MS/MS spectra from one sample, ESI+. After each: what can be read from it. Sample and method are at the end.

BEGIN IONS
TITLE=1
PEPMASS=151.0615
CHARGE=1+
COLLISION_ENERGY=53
55.0294 6 C2H3N2+ (C4H4N2O lost)
69.0448 3 C3H5N2+ (C3H2N2O lost)
79.0293 2 C4H3N2+ (C2H4N2O lost)
82.0399 5 C3H4N3+ (C3H3NO lost)
94.0401 4 C4H4N3+ (C2H3NO lost)
108.0558 2 C5H6N3+ (HNCO lost)
110.0351 12 C4H4N3O+ (C2H3N lost)
124.0507 4 C5H6N3O+ (HCN lost)
133.0511 6 C6H5N4+ (H2O lost)
151.0616 100 C6H7N4O+ (precursor)
END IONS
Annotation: Level 3: related to the [M+H]+ ion of Hypoxanthine, O=c1[nH]cnc2[nH]cnc12, with +CH2 (+14.0157 Da). Ion C6H7N4O+, neutral C6H6N4O. Treat the relationship as a lead only. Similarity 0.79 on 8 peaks. Elutes at 1.4 min.

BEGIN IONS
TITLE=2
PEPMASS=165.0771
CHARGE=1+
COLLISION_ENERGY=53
59.0680 6
69.0449 9 C3H5N2+ (C4H4N2O lost)
77.0912 10
81.0449 8 C4H5N2+ (C3H4N2O lost)
82.9449 4
86.8700 3
96.0560 4 C4H6N3+ (C3H3NO lost)
108.0558 6 C5H6N3+ (C2H3NO lost)
124.0508 12 C5H6N3O+ (C2H3N lost)
165.0773 100 C7H9N4O+ (precursor)
END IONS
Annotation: Composition C7H9N4O+; not identified further. Elutes at 1.4 min.

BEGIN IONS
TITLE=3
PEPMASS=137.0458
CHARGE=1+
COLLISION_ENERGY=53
55.0294 10 C2H3N2+ (C3H2N2O lost)
94.0400 11 C4H4N3+ (HNCO lost)
110.0351 17 C4H4N3O+ (HCN lost)
119.0352 15 C5H3N4+ (H2O lost)
123.9238 5
137.0460 100 C5H5N4O+ (precursor)
END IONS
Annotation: C5H5N4O+; most likely C5H4N4O as [M+H]+. No structure assigned. Elutes at 1.4 min.
Structure candidates for C5H4N4O [M+H]+, most likely first: Hypoxanthine, Oc1ncnc2nc[nH]c12: 37% | Allopurinol, Oc1ncnc2n[nH]cc12: 10% | not listed: 53%

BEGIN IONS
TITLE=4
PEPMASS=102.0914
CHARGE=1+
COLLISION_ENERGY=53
56.0498 10 C3H6N+ (C2H6O lost)
58.0654 22 C3H8N+ (C2H4O lost)
61.0287 14
61.0399 96
70.0649 7 C4H8N+ (CH4O lost)
72.0445 36 C3H6NO+ (C2H6 lost)
74.0966 7 C4H12N+ (CO lost)
87.0680 100
92.0012 10
102.0914 82 C5H12NO+ (precursor)
END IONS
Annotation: Composition C5H12NO+; not identified further. Elutes at 1.4 min.

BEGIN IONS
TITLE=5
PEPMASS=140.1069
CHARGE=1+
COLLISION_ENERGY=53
55.0547 4 C4H7+ (C4H7NO lost)
58.0654 4 C3H8N+ (C5H6O lost)
83.0493 7 C5H7O+ (C3H7N lost)
84.0445 27 C4H6NO+ (C4H8 lost)
95.0855 2 C7H11+ (CH3NO lost)
98.0967 8 C6H12N+ (C2H2O lost)
107.0729 2
122.0965 36 C8H12N+ (H2O lost)
123.0806 5 C8H11O+ (NH3 lost)
140.1071 100 C8H14NO+ (precursor)
END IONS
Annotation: C8H14NO+; most likely C8H13NO as [M+H]+. No structure assigned. Elutes at 1.4 min.
Structure candidates for C8H13NO [M+H]+, most likely first: 5-imino-3,3-dimethylcyclohexan-1-one, CC1(C)CC(=N)CC(=O)C1: 23% | CC1=NC(C)(C)CC(=O)C1 (in silico): 6% | 4,4-dimethyl-3,5-dihydro-1H-azepin-2-one, CC1(C)CC=CNC(=O)C1: 3% | not listed: 68%

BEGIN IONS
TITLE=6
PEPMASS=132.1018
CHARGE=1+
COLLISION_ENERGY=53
69.0700 6 C5H9+ (CH5NO2 lost)
72.0809 6 C4H10N+ (C2H4O2 lost)
86.0965 100 C5H12N+ (CH2O2 lost)
90.0549 8 C3H8NO2+ (C3H6 lost)
132.1021 6 C6H14NO2+ (precursor)
END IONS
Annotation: Composition C6H14NO2+; not identified further. Likely class: Carboxylic acids and derivatives. Elutes at 1.5 min.

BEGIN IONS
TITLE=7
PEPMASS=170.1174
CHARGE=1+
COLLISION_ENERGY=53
59.0495 48 C3H7O+ (C6H9NO lost)
67.0545 9 C5H7+ (C4H9NO2 lost)
92.0023 8
94.0653 12 C6H8N+ (C3H8O2 lost)
96.0444 20 C5H6NO+ (C4H10O lost)
97.0521 12
112.0759 100 C6H10NO+ (C3H6O lost)
124.1121 8 C8H14N+ (CH2O2 lost)
152.1072 58 C9H14NO+ (H2O lost)
170.1178 50 C9H16NO2+ (precursor)
END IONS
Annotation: C9H16NO2+; most likely C9H15NO2 as [M+H]+. No structure assigned. Elutes at 1.6 min.

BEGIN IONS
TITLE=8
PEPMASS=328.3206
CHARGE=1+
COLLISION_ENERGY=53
70.0653 8 C4H8N+
72.0809 90 C4H10N+
81.0705 7 C6H9+
90.0914 13 C4H12NO+
92.0032 8
97.0176 6
283.2633 19 C18H35O2+ (C2H7N lost)
283.2964 7
328.3212 100 C20H42NO2+ (precursor)
END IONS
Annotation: C20H42NO2+; most likely C20H41NO2 as [M+H]+. No structure assigned. Likely class: Fatty Acyls. Elutes at 1.7 min.
Structure candidates for C20H41NO2 [M+H]+, most likely first: 2-(dimethylamino)ethyl hexadecanoate, CCCCCCCCCCCCCCCC(=O)OCCN(C)C: 16% | 1-(dimethylamino)ethyl hexadecanoate, CCCCCCCCCCCCCCCC(=O)OC(C)N(C)C: 9% | not listed: 75%

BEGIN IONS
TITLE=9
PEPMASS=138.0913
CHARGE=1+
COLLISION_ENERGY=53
67.9677 30
93.0693 29 C7H9+ (CH3NO lost)
97.0396 36
121.0651 69 C8H9O+ (NH3 lost)
138.0917 100 C8H12NO+ (precursor)
END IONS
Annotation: Composition C8H12NO+; not identified further. Elutes at 1.7 min.

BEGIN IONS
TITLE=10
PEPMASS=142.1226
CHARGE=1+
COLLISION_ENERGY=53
55.9778 12
57.0704 20 C4H9+ (C4H7NO lost)
84.0809 62 C5H10N+ (C3H6O lost)
98.0965 100 C6H12N+ (C2H4O lost)
100.0758 17 C5H10NO+ (C3H6 lost)
100.1125 33 C6H14N+ (C2H2O lost)
101.0793 44
121.1573 17
124.0760 39
142.1230 36 C8H16NO+ (precursor)
END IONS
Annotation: Composition C8H16NO+; not identified further. Elutes at 1.8 min.
Structure candidates, most likely first: 1-(1-methylpiperidin-1-ium-1-yl)ethanone, CC(=O)[N+]1(C)CCCCC1 as [M]+: 16% | 2-(1-methylpiperidin-1-ium-1-yl)acetaldehyde, C[N+]1(CC=O)CCCCC1 as [M]+: 6% | 1-piperidin-1-ylpropan-2-one, CC(=O)CN1CCCCC1 as [M+H]+: 5% | not listed: 73%

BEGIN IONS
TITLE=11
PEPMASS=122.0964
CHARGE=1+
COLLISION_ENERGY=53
75.0755 24
79.0546 13 C6H7+ (C2H5N lost)
88.0070 4
95.0496 7
105.0700 26 C8H9+ (NH3 lost)
122.0965 100 C8H12N+ (precursor)
END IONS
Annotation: Composition C8H12N+; not identified further. Elutes at 1.9 min.

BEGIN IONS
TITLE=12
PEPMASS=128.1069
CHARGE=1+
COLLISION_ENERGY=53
60.0447 14 C2H6NO+ (C5H8 lost)
65.9814 13
69.0700 30 C5H9+ (C2H5NO lost)
70.0652 43 C4H8N+ (C3H6O lost)
86.0965 100 C5H12N+ (C2H2O lost)
105.0965 15
128.1071 75 C7H14NO+ (precursor)
END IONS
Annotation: Composition C7H14NO+; not identified further. Elutes at 1.9 min.
Structure candidates for C7H13NO [M+H]+, most likely first: N-pent-4-enylacetamide, C=CCCCNC(C)=O: 15% | N-[(E)-pent-2-en-2-yl]acetamide, CCC=C(C)NC(C)=O: 3% | not listed: 82%

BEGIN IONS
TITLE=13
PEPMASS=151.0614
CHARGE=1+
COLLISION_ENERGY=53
55.0294 5 C2H3N2+ (C4H4N2O lost)
69.0448 3 C3H5N2+ (C3H2N2O lost)
81.0447 2
82.0400 5 C3H4N3+ (C3H3NO lost)
94.0400 4 C4H4N3+ (C2H3NO lost)
106.0403 3 C5H4N3+ (CH3NO lost)
110.0349 12 C4H4N3O+ (C2H3N lost)
124.0508 4 C5H6N3O+ (HCN lost)
133.0511 7 C6H5N4+ (H2O lost)
151.0616 100 C6H7N4O+ (precursor)
END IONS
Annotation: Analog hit: 3-methyladenine | Cn1cnc(N)c2ncnc1-2 | [M+H]+ | delta +0.9840 | +O -HN. That gives C6H6N4O ([M+H]+). The scaffold is a hypothesis. Elutes at 2.1 min.

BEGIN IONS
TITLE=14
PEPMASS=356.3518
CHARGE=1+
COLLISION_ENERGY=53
57.0701 9 C4H9+
60.0012 10
70.0652 17 C4H8N+
72.0809 69 C4H10N+
92.0037 11
311.2931 13
356.3518 100 C22H46NO2+ (precursor)
END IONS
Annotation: C22H46NO2+; most likely C22H45NO2 as [M+H]+. No structure assigned. Likely class: Fatty Acyls. Elutes at 2.2 min.
Structure candidates for C22H45NO2 [M+H]+, most likely first: 2-(dimethylamino)ethyl octadecanoate, CCCCCCCCCCCCCCCCCC(=O)OCCN(C)C: 28% | 1-(dimethylamino)ethyl octadecanoate, CCCCCCCCCCCCCCCCCC(=O)OC(C)N(C)C: 4% | not listed: 68%

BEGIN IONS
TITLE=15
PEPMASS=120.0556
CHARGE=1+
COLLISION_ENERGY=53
52.0187 100 C3H2N+ (C3H4N2 lost)
56.0499 26
74.0601 41
79.0292 50 C4H3N2+ (C2H3N lost)
112.8651 19
END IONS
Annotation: Composition C6H6N3+; not identified further. Elutes at 2.2 min.

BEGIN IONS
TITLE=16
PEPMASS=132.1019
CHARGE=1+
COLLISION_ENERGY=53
69.0701 5 C5H9+ (CH5NO2 lost)
72.0808 5 C4H10N+ (C2H4O2 lost)
86.0965 100 C5H12N+ (CH2O2 lost)
90.0551 6 C3H8NO2+ (C3H6 lost)
115.0756 4 C6H11O2+ (NH3 lost)
132.1021 7 C6H14NO2+ (precursor)
END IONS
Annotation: C6H14NO2+; most likely C6H13NO2 as [M+H]+. No structure assigned. Likely class: Carboxylic acids and derivatives. Elutes at 2.3 min.
Structure candidates for C6H13NO2 [M+H]+, most likely first: 2-(propylamino)propanoic acid, CCCNC(C)C(=O)O: 10% | Leucine, CC(C)CC(N)C(=O)O: 9% | not listed: 81%

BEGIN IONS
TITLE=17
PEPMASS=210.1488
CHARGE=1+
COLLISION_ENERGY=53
58.0655 30 C3H8N+ (C9H12O2 lost)
66.0910 16
68.0499 53 C4H6N+ (C8H14O2 lost)
96.0444 100 C5H6NO+ (C7H14O lost)
111.0807 40 C7H11O+ (C5H9NO lost)
112.0763 40 C6H10NO+ (C6H10O lost)
152.1072 28 C9H14NO+ (C3H6O lost)
154.0868 20 C8H12NO2+ (C4H8 lost)
210.1497 82 C12H20NO2+ (precursor)
END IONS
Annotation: Composition C12H20NO2+; not identified further. Elutes at 2.3 min.

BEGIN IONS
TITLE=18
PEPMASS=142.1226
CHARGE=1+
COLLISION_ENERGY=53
55.0545 41 C4H7+ (C4H9NO lost)
60.0447 100 C2H6NO+ (C6H10 lost)
83.0856 43 C6H11+ (C2H5NO lost)
92.0012 11
93.9609 9
100.1123 48 C6H14N+ (C2H2O lost)
101.0794 23
142.1229 97 C8H16NO+ (precursor)
END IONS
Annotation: Composition C8H16NO+; not identified further. Elutes at 2.3 min.

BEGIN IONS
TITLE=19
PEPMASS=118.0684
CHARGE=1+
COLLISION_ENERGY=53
55.0546 16 C4H7+ (CH5NS lost)
57.0575 4
58.0654 5 C3H8N+ (C2H4S lost)
61.0109 4 C2H5S+ (C3H7N lost)
72.0809 100 C4H10N+ (CH2S lost)
73.0108 8 C3H5S+ (C2H7N lost)
73.0285 33
101.0421 17 C5H9S+ (NH3 lost)
118.0684 3 C5H12NS+ (precursor)
END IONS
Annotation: C5H12NS+; most likely C5H11NS as [M+H]+. No structure assigned. Elutes at 2.5 min.

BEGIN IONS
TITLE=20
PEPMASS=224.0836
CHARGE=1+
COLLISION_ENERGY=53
89.0387 8 C7H5+ (C5H10ClNO lost)
92.0040 7
98.9998 7 C5H4Cl+ (C7H11NO lost)
115.0546 8 C9H7+ (C3H8ClNO lost)
116.0622 7
125.0154 100 C7H6Cl+ (C5H9NO lost)
128.0623 8
179.0630 14 C11H12Cl+ (CH3NO lost)
207.0575 33 C12H12ClO+ (NH3 lost)
224.0836 17 C12H15ClNO+ (precursor)
END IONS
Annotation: Composition C12H15ClNO+; not identified further. Likely class: Benzene and substituted derivatives. Elutes at 2.6 min.

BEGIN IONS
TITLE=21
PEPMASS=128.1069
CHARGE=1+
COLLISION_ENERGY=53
60.0448 13 C2H6NO+ (C5H8 lost)
67.0409 10
69.0701 14 C5H9+ (C2H5NO lost)
80.9809 11
83.9495 10
86.0964 100 C5H12N+ (C2H2O lost)
128.1071 59 C7H14NO+ (precursor)
END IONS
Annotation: Composition C7H14NO+; not identified further. Elutes at 2.6 min.
Structure candidates for C7H13NO [M+H]+, most likely first: N-pent-4-enylacetamide, C=CCCCNC(C)=O: 16% | N-[(E)-pent-2-en-2-yl]acetamide, CCC=C(C)NC(C)=O: 3% | not listed: 81%

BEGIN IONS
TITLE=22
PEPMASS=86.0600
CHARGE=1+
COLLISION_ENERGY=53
51.9155 3
58.0655 29 C3H8N+ (CO lost)
68.0497 4 C4H6N+ (H2O lost)
86.0601 100 C4H8NO+ (precursor)
END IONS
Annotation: Composition C4H8NO+; not identified further. Elutes at 2.8 min.
Structure candidates for C4H7NO [M+H]+, most likely first: 1,3-dimethylaziridin-2-one, CC1C(=O)N1C: 4% | 2-aminobut-3-enal, C=CC(N)C=O: 4% | 2-methyl-2H-oxet-3-amine, CC1OC=C1N: 3% | not listed: 89%

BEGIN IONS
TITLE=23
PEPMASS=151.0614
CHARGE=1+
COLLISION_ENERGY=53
55.0295 6 C2H3N2+ (C4H4N2O lost)
67.0293 3 C3H3N2+ (C3H4N2O lost)
69.0449 3 C3H5N2+ (C3H2N2O lost)
82.0400 4 C3H4N3+ (C3H3NO lost)
94.0404 6 C4H4N3+ (C2H3NO lost)
108.0556 3 C5H6N3+ (HNCO lost)
110.0350 11 C4H4N3O+ (C2H3N lost)
124.0507 5 C5H6N3O+ (HCN lost)
133.0509 6 C6H5N4+ (H2O lost)
151.0616 100 C6H7N4O+ (precursor)
END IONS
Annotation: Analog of 1-Methylxanthine (Cn1c(=O)[nH]c2[nH]cnc2c1=O); mass difference -15.9949, -O. That gives C6H6N4O ([M+H]+). The formula is firmer than the structure. Elutes at 2.9 min.

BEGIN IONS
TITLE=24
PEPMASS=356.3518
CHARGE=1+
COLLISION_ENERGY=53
52.0816 9
70.0654 14 C4H8N+
72.0810 92 C4H10N+
94.1270 11
356.3531 100 C22H46NO2+ (precursor)
END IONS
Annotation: Composition C22H46NO2+; not identified further. Elutes at 3.0 min.

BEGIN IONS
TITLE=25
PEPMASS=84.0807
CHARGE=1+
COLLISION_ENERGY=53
53.0025 21
56.0498 59 C3H6N+ (C2H4 lost)
84.0808 100 C5H10N+ (precursor)
END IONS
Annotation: Composition C5H10N+; not identified further. Elutes at 3.1 min.
Structure candidates for C5H11NO [M+H-H2O]+, most likely first: Isovaleramide, CC(C)CC(N)=O: 20% | N-Butylformamide, CCCCNC=O: 5% | not listed: 75%

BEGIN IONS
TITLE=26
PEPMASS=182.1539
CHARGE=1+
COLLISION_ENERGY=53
55.0545 16 C4H7+ (C7H13NO lost)
55.9006 4
58.0657 5 C3H8N+ (C8H12O lost)
83.0493 100 C5H7O+ (C6H13N lost)
84.0807 8 C5H10N+ (C6H10O lost)
92.0025 9
141.1142 6
166.9864 5
182.1546 15 C11H20NO+ (precursor)
END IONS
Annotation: Composition C11H20NO+; not identified further. Elutes at 3.1 min.
Structure candidates for C11H20NO [M]+, most likely first: CC(C)=CC(=O)C1CCC[N+]1(C)C (in silico): 10% | not listed: 90%

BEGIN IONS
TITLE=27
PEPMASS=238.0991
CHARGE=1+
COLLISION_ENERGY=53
89.0386 7
115.0545 5 C9H7+ (C4H10ClNO lost)
116.0621 7
125.0154 100 C7H6Cl+ (C6H11NO lost)
128.0623 8
129.0699 6 C10H9+ (C3H8ClNO lost)
179.0623 16 C11H12Cl+ (C2H5NO lost)
207.0572 9 C12H12ClO+ (CH5N lost)
220.0895 13 C13H15ClN+ (H2O lost)
238.0995 40 C13H17ClNO+ (precursor)
END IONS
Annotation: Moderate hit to Ketamine, CNC1(c2ccccc2Cl)CCCCC1=O; C13H16ClNO as [M+H]+. The formula is firmer than the structure. Elutes at 3.3 min.

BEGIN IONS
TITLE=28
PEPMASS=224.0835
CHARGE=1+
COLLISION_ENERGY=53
89.0387 8
115.0542 5 C9H7+ (C3H8ClNO lost)
125.0154 100 C7H6Cl+ (C5H9NO lost)
128.0622 7
129.0702 6 C10H9+ (C2H6ClNO lost)
153.0699 5
163.0311 7 C10H8Cl+ (C2H7NO lost)
179.0624 18 C11H12Cl+ (CH3NO lost)
207.0571 34 C12H12ClO+ (NH3 lost)
224.0840 13 C12H15ClNO+ (precursor)
END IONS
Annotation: Formula C12H14ClNO, ion [M+H]+. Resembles Norketamine (NC1(c2ccccc2Cl)CCCCC1=O) but not peak for peak; possibly an isomer. Belongs to Benzenoids > Benzene and substituted derivatives. Elutes at 3.5 min.

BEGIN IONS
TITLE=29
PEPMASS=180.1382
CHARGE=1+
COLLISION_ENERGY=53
79.0546 7 C6H7+ (C5H11NO lost)
92.0019 5
92.1103 18
121.0890 18 C8H11N+•
132.0813 4
139.1195 4
146.0965 35 C10H12N+ (CH6O lost)
147.1049 4
162.1278 100 C11H16N+ (H2O lost)
180.1385 17 C11H18NO+ (precursor)
END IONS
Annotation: Composition C11H18NO+; not identified further. Elutes at 3.5 min.

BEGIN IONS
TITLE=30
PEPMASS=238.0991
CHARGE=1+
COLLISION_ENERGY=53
67.0546 5 C5H7+ (C8H10ClNO lost)
89.0386 11
115.0540 6 C9H7+ (C4H10ClNO lost)
125.0154 100 C7H6Cl+ (C6H11NO lost)
128.0624 7
160.1591 6
179.0628 17 C11H12Cl+ (C2H5NO lost)
207.0578 15 C12H12ClO+ (CH5N lost)
220.0893 15 C13H15ClN+ (H2O lost)
238.0994 45 C13H17ClNO+ (precursor)
END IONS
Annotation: C13H16ClNO, [M+H]+: Ketamine or an isomer (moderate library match). CNC1(c2ccccc2Cl)CCCCC1=O. Class: Benzenoids > Benzene and substituted derivatives. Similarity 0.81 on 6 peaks. Elutes at 3.6 min.

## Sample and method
Mass spectrometer: Thermo Q Exactive Orbitrap
Run type: blank
Title: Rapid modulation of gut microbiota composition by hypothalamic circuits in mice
